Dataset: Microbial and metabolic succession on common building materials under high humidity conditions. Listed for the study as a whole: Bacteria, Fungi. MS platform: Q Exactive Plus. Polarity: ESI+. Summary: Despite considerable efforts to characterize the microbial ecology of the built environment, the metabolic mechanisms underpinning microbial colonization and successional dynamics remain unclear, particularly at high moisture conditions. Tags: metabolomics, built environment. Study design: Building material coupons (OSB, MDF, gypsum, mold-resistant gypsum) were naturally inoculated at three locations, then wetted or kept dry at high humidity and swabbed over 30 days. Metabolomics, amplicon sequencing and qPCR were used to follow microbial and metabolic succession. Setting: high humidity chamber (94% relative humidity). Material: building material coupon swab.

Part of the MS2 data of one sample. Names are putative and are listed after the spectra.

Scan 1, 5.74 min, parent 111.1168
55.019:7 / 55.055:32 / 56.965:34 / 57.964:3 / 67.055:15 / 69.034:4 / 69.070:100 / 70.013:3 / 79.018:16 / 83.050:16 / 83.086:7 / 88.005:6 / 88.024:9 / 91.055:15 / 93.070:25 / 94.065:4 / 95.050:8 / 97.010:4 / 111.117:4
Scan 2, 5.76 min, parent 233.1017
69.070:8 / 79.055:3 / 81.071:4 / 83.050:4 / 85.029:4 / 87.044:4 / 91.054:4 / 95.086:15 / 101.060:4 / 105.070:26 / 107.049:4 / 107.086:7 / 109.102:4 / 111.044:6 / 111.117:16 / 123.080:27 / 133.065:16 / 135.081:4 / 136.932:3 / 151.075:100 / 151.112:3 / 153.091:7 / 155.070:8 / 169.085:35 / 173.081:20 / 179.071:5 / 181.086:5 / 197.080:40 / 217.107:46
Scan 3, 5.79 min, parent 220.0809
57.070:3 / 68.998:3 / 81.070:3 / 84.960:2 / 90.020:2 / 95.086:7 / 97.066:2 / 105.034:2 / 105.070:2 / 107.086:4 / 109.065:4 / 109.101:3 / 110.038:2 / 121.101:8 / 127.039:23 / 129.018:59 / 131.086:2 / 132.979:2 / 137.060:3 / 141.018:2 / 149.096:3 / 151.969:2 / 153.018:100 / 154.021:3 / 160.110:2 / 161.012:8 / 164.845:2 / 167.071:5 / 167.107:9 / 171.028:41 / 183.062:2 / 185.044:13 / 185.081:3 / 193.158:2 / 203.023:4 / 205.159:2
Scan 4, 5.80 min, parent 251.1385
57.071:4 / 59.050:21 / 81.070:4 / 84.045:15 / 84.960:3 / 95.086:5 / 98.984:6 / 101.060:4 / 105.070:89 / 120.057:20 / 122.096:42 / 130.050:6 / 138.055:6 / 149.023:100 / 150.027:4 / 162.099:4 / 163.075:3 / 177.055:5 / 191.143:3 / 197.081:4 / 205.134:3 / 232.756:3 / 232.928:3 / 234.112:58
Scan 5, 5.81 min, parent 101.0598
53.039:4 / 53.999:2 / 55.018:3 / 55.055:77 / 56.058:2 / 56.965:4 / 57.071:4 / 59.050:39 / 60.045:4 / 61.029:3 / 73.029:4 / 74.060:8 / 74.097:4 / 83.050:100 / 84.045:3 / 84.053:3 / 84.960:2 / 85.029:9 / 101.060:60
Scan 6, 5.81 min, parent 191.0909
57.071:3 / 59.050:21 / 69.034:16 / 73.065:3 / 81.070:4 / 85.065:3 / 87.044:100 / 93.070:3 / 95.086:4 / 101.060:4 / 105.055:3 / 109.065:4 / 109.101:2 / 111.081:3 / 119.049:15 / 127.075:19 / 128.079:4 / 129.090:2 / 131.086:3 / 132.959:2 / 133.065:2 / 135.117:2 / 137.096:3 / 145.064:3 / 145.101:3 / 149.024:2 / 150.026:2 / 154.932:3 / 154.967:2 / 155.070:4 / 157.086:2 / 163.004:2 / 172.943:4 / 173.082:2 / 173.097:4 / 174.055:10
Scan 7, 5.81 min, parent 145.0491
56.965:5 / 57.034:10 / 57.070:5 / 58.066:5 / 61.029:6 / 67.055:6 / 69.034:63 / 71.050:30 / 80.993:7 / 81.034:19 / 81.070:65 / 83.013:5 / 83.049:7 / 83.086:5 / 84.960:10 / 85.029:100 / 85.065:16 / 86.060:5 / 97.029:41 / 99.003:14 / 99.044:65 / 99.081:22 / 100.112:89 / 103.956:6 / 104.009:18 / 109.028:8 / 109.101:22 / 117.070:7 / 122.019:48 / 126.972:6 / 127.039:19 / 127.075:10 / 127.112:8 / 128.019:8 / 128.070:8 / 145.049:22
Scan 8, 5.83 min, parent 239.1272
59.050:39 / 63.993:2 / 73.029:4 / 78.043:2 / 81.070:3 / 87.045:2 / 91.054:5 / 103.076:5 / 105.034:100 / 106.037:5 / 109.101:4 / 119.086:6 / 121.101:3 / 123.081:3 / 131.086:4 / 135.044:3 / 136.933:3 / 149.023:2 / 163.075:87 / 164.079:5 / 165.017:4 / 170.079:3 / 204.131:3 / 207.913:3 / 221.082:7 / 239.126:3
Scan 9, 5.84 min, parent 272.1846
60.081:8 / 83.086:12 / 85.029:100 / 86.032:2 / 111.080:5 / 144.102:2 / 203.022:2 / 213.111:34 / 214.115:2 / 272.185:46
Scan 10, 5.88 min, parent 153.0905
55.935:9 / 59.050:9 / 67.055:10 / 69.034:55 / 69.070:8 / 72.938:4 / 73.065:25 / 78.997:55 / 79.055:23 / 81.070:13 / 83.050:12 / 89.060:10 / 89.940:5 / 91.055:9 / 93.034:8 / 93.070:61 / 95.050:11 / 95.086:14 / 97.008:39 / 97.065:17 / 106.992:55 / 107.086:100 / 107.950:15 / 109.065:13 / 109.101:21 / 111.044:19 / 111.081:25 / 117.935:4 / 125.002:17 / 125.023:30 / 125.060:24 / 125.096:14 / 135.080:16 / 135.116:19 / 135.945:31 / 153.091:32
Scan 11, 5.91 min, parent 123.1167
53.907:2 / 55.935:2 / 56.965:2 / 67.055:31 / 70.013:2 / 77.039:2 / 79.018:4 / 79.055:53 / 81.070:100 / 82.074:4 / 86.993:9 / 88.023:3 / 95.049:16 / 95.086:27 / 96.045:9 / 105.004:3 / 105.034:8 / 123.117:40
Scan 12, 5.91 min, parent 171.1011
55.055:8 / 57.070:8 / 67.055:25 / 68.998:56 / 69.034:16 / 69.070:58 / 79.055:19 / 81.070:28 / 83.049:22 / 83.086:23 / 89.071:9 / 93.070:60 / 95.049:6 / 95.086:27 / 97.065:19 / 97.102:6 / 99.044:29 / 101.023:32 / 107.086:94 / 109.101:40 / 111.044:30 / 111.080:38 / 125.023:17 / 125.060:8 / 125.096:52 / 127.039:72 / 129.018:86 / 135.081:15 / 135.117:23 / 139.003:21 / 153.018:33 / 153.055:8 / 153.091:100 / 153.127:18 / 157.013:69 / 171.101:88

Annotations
1 (111.1168): Ion formula C8H15+; adduct and structure open. Confidence 1.00.
Peak assignments: 111.117 C8H15+ (precursor); 83.086 C6H11+ (loss of C2H4); 69.070 C5H9+ (loss of C3H6); 67.055 C5H7+ (loss of C3H8); 55.055 C4H7+ (loss of C4H8)
2 (233.1017): C10H17O6+; most likely C10H16O6 as [M+H]+. No structure assigned.
Peak assignments: 197.080 C10H13O4+ (loss of 2 H2O); 179.071 C10H11O3+ (loss of 3 H2O); 173.081 C8H13O4+ (loss of C2H4O2); 169.085 C9H13O3+ (loss of CH2O2 + H2O); 155.070 C8H11O3+ (loss of C2H6O3); 153.091 C9H13O2+ (loss of CH4O4); 151.075 C9H11O2+ (loss of CH6O4); 135.081 C9H11O+ (loss of CH6O5); 133.065 C9H9O+; 123.080 C8H11O+; 111.117 C8H15+; 111.044 C6H7O2+; 109.102 C8H13+; 107.086 C8H11+; 107.049 C7H7O+; 105.070 C8H9+; 101.060 C5H9O2+; 95.086 C7H11+; 85.029 C4H5O2+; 83.050 C5H7O+; 69.070 C5H9+
3 (220.0809): C8H14NO6+; most likely C8H10O6 as [M+NH4]+. No structure assigned.
Peak assignments: 171.028 C7H7O5+ (loss of CH7NO); 153.018 C7H5O4+ (loss of CH9NO2); 129.018 C5H5O4+ (loss of C3H9NO2); 127.039 C6H7O3+ (loss of C2H7NO3); 95.086 C7H11+
Structure candidates for C8H10O6 [M+NH4]+, most likely first: 7-methoxy-3,5,7-trioxoheptanoic acid, COC(=O)CC(=O)CC(=O)CC(=O)O, p=0.08; dimethyl 3,4-dioxohexanedioate, COC(=O)CC(=O)C(=O)CC(=O)OC, p=0.06; methyl 2-(4-hydroxy-3-methoxy-5-oxo-2H-furan-2-yl)acetate, COC(=O)CC1OC(=O)C(O)=C1OC, p=0.04; COC(=O)CC1(O)OC(=O)C=C1OC (in silico), p=0.03; not listed, p=0.79
4 (251.1385): C13H19N2O3+; most likely C13H18N2O3 as [M+H]+. No structure assigned. Likely class: Carboxylic acids and derivatives.
Peak assignments: 234.112 C13H16NO3+ (loss of NH3); 177.055 C10H9O3+ (loss of C3H10N2); 149.023 C8H5O3+; 138.055 C7H8NO2+; 130.050 C5H8NO3+; 122.096 C8H12N+; 120.057 C8H8O+•; 105.070 C8H9+; 101.060 C5H9O2+; 95.086 C7H11+; 84.045 C4H6NO+; 81.070 C6H9+; 59.050 C3H7O+
Structure candidates for C13H18N2O3 [M+H]+, most likely first: 2-amino-5-oxo-5-(2-phenylethylamino)pentanoic acid, NC(CCC(=O)NCCc1ccccc1)C(=O)O (in silico), p=0.12; not listed, p=0.88
5 (101.0598): Ion formula C5H9O2+; adduct and structure open. Confidence 1.00.
Peak assignments: 101.060 C5H9O2+ (precursor); 85.029 C4H5O2+ (loss of CH4); 83.050 C5H7O+ (loss of H2O); 73.029 C3H5O2+ (loss of C2H4); 59.050 C3H7O+ (loss of C2H2O); 55.055 C4H7+ (loss of CH2O2)
6 (191.0909): C8H15O5+; most likely C8H14O5 as [M+H]+. No structure assigned.
Peak assignments: 127.075 C7H11O2+ (loss of CH2O2 + H2O); 119.049 C8H7O+ (loss of H8O4); 109.065 C7H9O+ (loss of CH6O4); 87.044 C4H7O2+; 69.034 C4H5O+; 59.050 C3H7O+
7 (145.0491): Ion formula C6H9O4+; adduct and structure open.
Peak assignments: 145.049 C6H9O4+ (precursor); 127.039 C6H7O3+ (loss of H2O); 109.028 C6H5O2+ (loss of 2 H2O); 99.044 C5H7O2+ (loss of CH2O2); 97.029 C5H5O2+ (loss of CH4O2); 85.029 C4H5O2+ (loss of C2H4O2); 83.049 C5H7O+ (loss of CH2O3); 83.013 C4H3O2+ (loss of C2H6O2); 81.034 C5H5O+ (loss of CH2O2 + H2O); 71.050 C4H7O+ (loss of C2H2O3); 69.034 C4H5O+ (loss of C2H4O3); 67.055 C5H7+ (loss of CH2O4); 61.029 C2H5O2+ (loss of C4H4O2); 57.070 C4H9+ (loss of C2O4); 57.034 C3H5O+ (loss of C3H4O3)
8 (239.1272): C13H19O4+; most likely C13H18O4 as [M+H]+. No structure assigned. Confidence 0.97.
Peak assignments: 239.126 C13H19O4+ (precursor); 163.075 C10H11O2+ (loss of C3H8O2); 119.086 C9H11+; 105.034 C7H5O+; 103.076 C5H11O2+; 91.054 C7H7+; 59.050 C3H7O+
Structure candidates for C13H18O4 [M+H]+, most likely first: 2-[2-(2-methoxyethoxy)ethoxy]-1-phenylethanone, COCCOCCOCC(=O)c1ccccc1, p=0.14; 1-(2-hydroxypropoxy)propan-2-yl benzoate, CC(O)COCC(C)OC(=O)c1ccccc1, p=0.09; not listed, p=0.77
9 (272.1846): [M+H]+ of CAR 7:1, C14H25NO4 (rule-based lipid annotation).
Peak assignments: 272.185 C14H26NO4+ (precursor); 213.111 C11H17O4+ (loss of C3H9N); 111.080 C7H11O+; 85.029 C4H5O2+; 83.086 C6H11+; 60.081 C3H10N+
10 (153.0905): Ion formula C9H13O2+; adduct and structure open.
Peak assignments: 153.091 C9H13O2+ (precursor); 135.080 C9H11O+ (loss of H2O); 125.096 C8H13O+ (loss of CO); 125.060 C7H9O2+ (loss of C2H4); 111.081 C7H11O+ (loss of C2H2O); 111.044 C6H7O2+ (loss of C3H6); 109.101 C8H13+ (loss of CO2); 109.065 C7H9O+ (loss of C2H4O); 107.086 C8H11+ (loss of CH2O2); 97.065 C6H9O+ (loss of C3H4O); 95.086 C7H11+ (loss of C2H2O2); 95.050 C6H7O+ (loss of C3H6O); 93.070 C7H9+ (loss of C2H4O2); 93.034 C6H5O+ (loss of C3H8O); 91.055 C7H7+ (loss of C2H6O2); 83.050 C5H7O+ (loss of C4H6O); 81.070 C6H9+ (loss of C3H4O2); 79.055 C6H7+ (loss of C3H6O2); 73.065 C4H9O+ (loss of C5H4O); 69.070 C5H9+ (loss of C4H4O2); 69.034 C4H5O+ (loss of C5H8O); 67.055 C5H7+ (loss of C4H6O2); 59.050 C3H7O+ (loss of C6H6O)
11 (123.1167): Ion formula C9H15+; adduct and structure open. May be an in-source fragment. Confidence 0.95.
Peak assignments: 123.117 C9H15+ (precursor); 95.086 C7H11+ (loss of C2H4); 81.070 C6H9+ (loss of C3H6); 79.055 C6H7+ (loss of C3H8); 67.055 C5H7+ (loss of C4H8)
12 (171.1011): C9H15O3+; most likely C9H14O3 as [M+H]+. No structure assigned. Confidence 0.92.
Peak assignments: 171.101 C9H15O3+ (precursor); 153.091 C9H13O2+ (loss of H2O); 135.081 C9H11O+ (loss of 2 H2O); 127.039 C6H7O3+ (loss of C3H8); 125.096 C8H13O+ (loss of CH2O2); 125.060 C7H9O2+ (loss of C2H6O); 111.080 C7H11O+ (loss of C2H4O2); 111.044 C6H7O2+ (loss of C3H8O); 109.101 C8H13+ (loss of CH2O3); 107.086 C8H11+ (loss of CH2O2 + H2O); 101.023 C4H5O3+ (loss of C5H10); 99.044 C5H7O2+ (loss of C4H8O); 97.102 C7H13+ (loss of C2H2O3); 97.065 C6H9O+ (loss of C3H6O2); 95.086 C7H11+ (loss of C2H4O3); 95.049 C6H7O+ (loss of C3H8O2); 93.070 C7H9+ (loss of C2H6O3); 83.086 C6H11+ (loss of C3H4O3); 83.049 C5H7O+ (loss of C4H8O2); 81.070 C6H9+ (loss of C3H6O3); 79.055 C6H7+ (loss of C3H8O3); 69.070 C5H9+; 69.034 C4H5O+; 68.998 C3HO2+; 67.055 C5H7+; 57.070 C4H9+; 55.055 C4H7+
